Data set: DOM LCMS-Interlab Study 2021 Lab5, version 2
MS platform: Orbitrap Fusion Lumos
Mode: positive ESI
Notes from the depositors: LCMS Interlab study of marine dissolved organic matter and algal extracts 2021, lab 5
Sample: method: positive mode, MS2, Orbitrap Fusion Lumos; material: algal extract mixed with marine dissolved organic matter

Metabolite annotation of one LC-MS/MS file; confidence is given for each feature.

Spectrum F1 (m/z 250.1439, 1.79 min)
Large (above 50% of base peak): 250.1433 [precursor] | Small (below 15%): 84.0440 [C4H6NO+]; 86.0597 [C4H8NO+]; 98.0596 [C5H8NO+]; 113.0593 [C6H9O2+]; 114.0546 [C5H8NO2+]; 126.0546 [C6H8NO2+]; 138.0546 [C7H8NO2+]; 140.0702 [C7H10NO2+]; 176.1066 [C11H14NO+]; 182.0807 [C9H12NO3+]; 190.0858 [C11H12NO2+]; 190.1223 [C12H16NO+]; 200.0913; 204.1014 [C12H14NO2+]; 204.1379 [C13H18NO+]; 206.1171 [C12H16NO2+]; 218.1019; 232.0963; 232.1169; 232.1327 [C14H18NO2+]; 233.1360
Annotation?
Composition C14H20NO3+; not identified further.

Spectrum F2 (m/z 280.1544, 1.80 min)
Large (above 50% of base peak): 280.1530 [precursor] | Small (below 15%): 70.0647 [C4H8N+]; 84.0803 [C5H10N+]; 134.0959 [C9H12N+]; 150.0905 [C9H12NO+]; 162.0907 [C10H12NO+]; 182.1167 [C10H16NO2+]; 190.1217 [C12H16NO+]; 192.1008 [C11H14NO2+]; 202.1217 [C13H16NO+]; 206.0800 [C11H12NO3+]; 206.1167 [C12H16NO2+]; 216.1008 [C13H14NO2+]; 218.1168 [C13H16NO2+]; 220.0958 [C12H14NO3+]; 220.1322 [C13H18NO2+]; 234.1112 [C13H16NO3+]; 234.1477 [C14H20NO2+]; 262.1060; 262.1426 [C15H20NO3+]; 262.1788; 263.1377
Which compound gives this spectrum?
Composition C15H22NO4+; not identified further.

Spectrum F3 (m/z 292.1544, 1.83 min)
Large (above 50% of base peak): 292.1525 [precursor] | Small (below 15%): 58.0648 [C3H8N+]; 60.0440 [C2H6NO+]; 84.0438 [C4H6NO+]; 96.0800 [C6H10N+]; 97.0642 [C6H9O+]; 98.0595 [C5H8NO+]; 102.0543 [C4H8NO2+]; 111.0433 [C6H7O2+]; 116.0699 [C5H10NO2+]; 139.0379 [C7H7O3+]; 144.0647 [C6H10NO3+]; 204.1007 [C12H14NO2+]; 232.0954 [C13H14NO3+]; 232.1317; 246.1110 [C14H16NO3+]; 246.1472; 274.1056; 274.1253; 274.1422 [C16H20NO3+]; 275.1015; 275.1368
Which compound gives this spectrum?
Composition C16H22NO4+; not identified further.
